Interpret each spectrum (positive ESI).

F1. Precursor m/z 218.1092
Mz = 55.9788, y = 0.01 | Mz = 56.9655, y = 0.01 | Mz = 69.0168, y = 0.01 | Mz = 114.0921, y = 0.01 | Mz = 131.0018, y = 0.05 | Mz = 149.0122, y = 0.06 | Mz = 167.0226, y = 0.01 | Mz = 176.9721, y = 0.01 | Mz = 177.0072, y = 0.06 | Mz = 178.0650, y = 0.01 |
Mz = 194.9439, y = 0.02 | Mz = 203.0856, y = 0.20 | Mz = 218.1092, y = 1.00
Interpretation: No confident match or formula. RT = 6.9 min

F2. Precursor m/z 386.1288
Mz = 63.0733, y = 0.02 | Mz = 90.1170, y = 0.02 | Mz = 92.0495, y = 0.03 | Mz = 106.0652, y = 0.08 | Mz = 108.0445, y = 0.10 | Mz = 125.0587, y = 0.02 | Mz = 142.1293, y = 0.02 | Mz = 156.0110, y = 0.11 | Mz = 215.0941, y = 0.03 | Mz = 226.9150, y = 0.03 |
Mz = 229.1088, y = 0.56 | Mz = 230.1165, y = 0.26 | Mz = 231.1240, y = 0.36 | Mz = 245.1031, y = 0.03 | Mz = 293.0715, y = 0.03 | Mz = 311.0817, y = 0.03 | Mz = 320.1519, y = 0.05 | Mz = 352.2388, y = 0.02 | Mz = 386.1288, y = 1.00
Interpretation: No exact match. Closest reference: Sulfapyrazole, Cc1cc(NS(=O)(=O)c2ccc(N)cc2)n(-c2ccccc2)n1 ([M+H]+ 329.1067), shifted by +57.0215 (+C2H3NO). Formula C18H19N5O3S, [M+H]+. Treat the relationship as a lead only. RT = 9.6 min.
Peak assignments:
m/z 92.0495 C6H6N+
m/z 106.0652 C7H8N+
m/z 108.0445 C6H6NO+
m/z 156.0110 C6H6NO2S+
m/z 229.1088 C12H13N4O+
m/z 230.1165 C12H14N4O+•
m/z 231.1240 C12H15N4O+
m/z 386.1288 C18H20N5O3S+ (precursor)

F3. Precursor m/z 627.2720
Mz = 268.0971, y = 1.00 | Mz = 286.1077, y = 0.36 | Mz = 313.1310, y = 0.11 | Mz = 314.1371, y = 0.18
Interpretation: Composition C36H39N2O8+; not identified further. Class: Coumarins and derivatives. RT = 10.0 min.
Chance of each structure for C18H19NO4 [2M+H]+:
30% Coumarin 314, CCOC(=O)c1cc2cc3c4c(c2oc1=O)CCCN4CCC3
70% none of these
Peak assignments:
m/z 268.0971 C16H14NO3+
m/z 286.1077 C16H16NO4+
m/z 313.1310 C18H19NO4+•
m/z 314.1371 C15H22O7+•

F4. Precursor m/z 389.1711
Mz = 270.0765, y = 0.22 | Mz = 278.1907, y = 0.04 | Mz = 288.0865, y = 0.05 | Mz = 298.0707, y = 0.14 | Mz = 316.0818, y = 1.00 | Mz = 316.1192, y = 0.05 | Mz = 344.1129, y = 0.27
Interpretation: Ion formula probably C20H25N2O6+. RT = 7.0 min.
Peak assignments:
m/z 270.0765 C15H12NO4+
m/z 288.0865 C15H14NO5+
m/z 316.0818 C16H14NO6+
m/z 316.1192 C17H18NO5+
m/z 344.1129 C18H18NO6+

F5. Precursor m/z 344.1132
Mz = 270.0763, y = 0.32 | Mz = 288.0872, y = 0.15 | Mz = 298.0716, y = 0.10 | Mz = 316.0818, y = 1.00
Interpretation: Ion formula probably C18H18NO6+. RT = 7.0 min.
Peak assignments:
m/z 270.0763 C15H12NO4+
m/z 288.0872 C15H14NO5+
m/z 298.0716 C16H12NO5+
m/z 316.0818 C16H14NO6+

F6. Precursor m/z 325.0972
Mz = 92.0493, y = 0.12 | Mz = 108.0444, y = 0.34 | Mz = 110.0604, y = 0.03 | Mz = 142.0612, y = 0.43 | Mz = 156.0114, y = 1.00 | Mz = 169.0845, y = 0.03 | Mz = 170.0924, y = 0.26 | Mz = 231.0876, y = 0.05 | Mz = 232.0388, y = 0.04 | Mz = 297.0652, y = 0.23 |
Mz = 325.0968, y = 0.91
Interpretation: C13H17N4O4S+; most likely C13H16N4O4S as [M+H]+. No structure assigned. Class: Benzene and substituted derivatives. RT = 7.5 min.
Chance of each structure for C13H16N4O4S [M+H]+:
9% CCOc1nc(NS(=O)(=O)c2ccc(N)cc2)cc(OC)n1 (in silico)
5% CCOc1cc(NS(=O)(=O)c2ccc(N)cc2)nc(OC)n1 (in silico)
3% CCOc1cc(OC)nc(NS(=O)(=O)c2ccc(N)cc2)n1 (in silico)
83% none of these
Peak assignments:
m/z 92.0493 C6H6N+
m/z 108.0444 C6H6NO+
m/z 142.0612 C5H8N3O2+
m/z 156.0114 C6H6NO2S+
m/z 170.0924 C7H12N3O2+
m/z 231.0876 C11H11N4O2+
m/z 232.0388 C7H10N3O4S+
m/z 297.0652 C11H13N4O4S+
m/z 325.0968 C13H17N4O4S+ (precursor)

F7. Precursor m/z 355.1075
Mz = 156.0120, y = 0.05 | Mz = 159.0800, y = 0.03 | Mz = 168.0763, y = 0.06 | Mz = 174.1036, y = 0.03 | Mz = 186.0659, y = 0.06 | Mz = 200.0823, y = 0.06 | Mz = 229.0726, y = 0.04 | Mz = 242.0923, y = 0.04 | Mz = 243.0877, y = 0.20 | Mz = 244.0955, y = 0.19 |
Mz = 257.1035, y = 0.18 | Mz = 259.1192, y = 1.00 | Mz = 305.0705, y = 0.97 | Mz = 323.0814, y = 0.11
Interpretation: C14H19N4O5S+; most likely C14H18N4O5S as [M+H]+. No structure assigned. RT = 7.5 min.
Peak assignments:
m/z 156.0120 C6H6NO2S+
m/z 168.0763 C7H10N3O2+
m/z 186.0659 C10H8N3O+
m/z 200.0823 C11H10N3O+
m/z 243.0877 C12H11N4O2+
m/z 244.0955 C12H12N4O2+•
m/z 257.1035 C13H13N4O2+
m/z 259.1192 C13H15N4O2+
m/z 305.0705 C13H13N4O3S+
m/z 323.0814 C13H15N4O4S+

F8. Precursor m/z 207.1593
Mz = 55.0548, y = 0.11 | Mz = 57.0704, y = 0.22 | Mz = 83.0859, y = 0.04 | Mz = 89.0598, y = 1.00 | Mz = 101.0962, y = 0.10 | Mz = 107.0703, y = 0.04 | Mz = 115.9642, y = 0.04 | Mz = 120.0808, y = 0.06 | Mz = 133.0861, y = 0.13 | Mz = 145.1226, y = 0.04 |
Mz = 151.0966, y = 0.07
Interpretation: [M+H]+ of C10H22O4: Triethylene glycol monobutyl ether, CCCCOCCOCCOCCO. Class: Organooxygen compounds. RT = 5.5 min.
Chance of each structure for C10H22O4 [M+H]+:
91% Triethylene glycol monobutyl ether, CCCCOCCOCCOCCO
9% none of these
Peak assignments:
m/z 55.0548 C4H7+
m/z 57.0704 C4H9+
m/z 83.0859 C6H11+
m/z 89.0598 C4H9O2+
m/z 101.0962 C6H13O+
m/z 133.0861 C6H13O3+
m/z 151.0966 C6H15O4+

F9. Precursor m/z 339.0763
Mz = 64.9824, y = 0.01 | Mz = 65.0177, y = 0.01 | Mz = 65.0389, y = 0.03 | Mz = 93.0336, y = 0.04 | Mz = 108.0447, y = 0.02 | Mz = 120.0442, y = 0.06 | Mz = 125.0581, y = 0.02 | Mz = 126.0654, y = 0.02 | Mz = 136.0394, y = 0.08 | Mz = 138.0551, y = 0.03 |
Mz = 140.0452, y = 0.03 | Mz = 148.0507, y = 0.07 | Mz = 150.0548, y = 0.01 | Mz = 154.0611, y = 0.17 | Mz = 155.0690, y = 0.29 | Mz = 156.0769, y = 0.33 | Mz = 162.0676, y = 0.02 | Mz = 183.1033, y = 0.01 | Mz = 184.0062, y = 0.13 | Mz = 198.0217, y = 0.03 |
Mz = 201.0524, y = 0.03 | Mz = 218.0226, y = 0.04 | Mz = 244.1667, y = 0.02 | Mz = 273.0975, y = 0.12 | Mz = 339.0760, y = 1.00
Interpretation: C13H15N4O5S+; most likely C13H14N4O5S as [M+H]+. No structure assigned. Class: Benzene and substituted derivatives. RT = 6.4 min.
Chance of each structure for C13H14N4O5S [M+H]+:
49% COc1cc(NS(=O)(=O)c2ccc(NC=O)cc2)nc(OC)n1
6% COc1cc(OC)nc(NS(=O)(=O)c2ccc(NC=O)cc2)n1 (in silico)
45% none of these
Peak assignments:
m/z 65.0389 C5H5+
m/z 93.0336 C6H5O+
m/z 108.0447 C6H6NO+
m/z 120.0442 C7H6NO+
m/z 126.0654 C5H8N3O+
m/z 136.0394 C7H6NO2+
m/z 138.0551 C7H8NO2+
m/z 140.0452 C5H6N3O2+
m/z 148.0507 C7H6N3O+
m/z 154.0611 C6H8N3O2+
m/z 155.0690 C6H9N3O2+•
m/z 156.0769 C6H10N3O2+
m/z 184.0062 C7H6NO3S+
m/z 198.0217 C8H8NO3S+
m/z 218.0226 C6H8N3O4S+
m/z 273.0975 C13H13N4O3+
m/z 339.0760 C13H15N4O5S+ (precursor)

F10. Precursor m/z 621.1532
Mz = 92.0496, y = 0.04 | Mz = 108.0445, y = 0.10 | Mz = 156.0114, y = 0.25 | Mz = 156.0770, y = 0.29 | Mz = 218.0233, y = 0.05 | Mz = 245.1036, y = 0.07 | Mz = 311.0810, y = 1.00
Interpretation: Composition C24H29N8O8S2+; not identified further. Class: Benzene and substituted derivatives. RT = 6.6 min.
Peak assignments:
m/z 108.0445 C6H6NO+
m/z 156.0114 C6H6NO2S+
m/z 156.0770 C6H10N3O2+

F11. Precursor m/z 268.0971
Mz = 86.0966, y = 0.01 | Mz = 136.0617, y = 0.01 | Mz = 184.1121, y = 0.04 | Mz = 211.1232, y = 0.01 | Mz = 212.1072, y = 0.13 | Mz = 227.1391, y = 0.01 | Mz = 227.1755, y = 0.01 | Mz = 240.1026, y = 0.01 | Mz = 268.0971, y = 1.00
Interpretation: Composition C16H14NO3+; not identified further. Class: Coumarins and derivatives. RT = 9.2 min.
Peak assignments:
m/z 184.1121 C13H14N+
m/z 212.1072 C14H14NO+
m/z 240.1026 C15H14NO2+
m/z 268.0971 C16H14NO3+ (precursor)

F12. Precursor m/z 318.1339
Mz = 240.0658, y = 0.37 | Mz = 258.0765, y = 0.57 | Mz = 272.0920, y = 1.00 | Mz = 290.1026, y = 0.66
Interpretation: C17H20NO5+; most likely C17H19NO5 as [M+H]+. No structure assigned. RT = 8.8 min.
Peak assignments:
m/z 240.0658 C14H10NO3+
m/z 258.0765 C14H12NO4+
m/z 272.0920 C15H14NO4+
m/z 290.1026 C15H16NO5+

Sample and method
Acquired on: Q Exactive
Preparation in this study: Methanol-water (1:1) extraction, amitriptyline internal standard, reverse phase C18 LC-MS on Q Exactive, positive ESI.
Run type: pooled QC
Method: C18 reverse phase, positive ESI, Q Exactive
Title: Bacteroides thetaiotaomicron
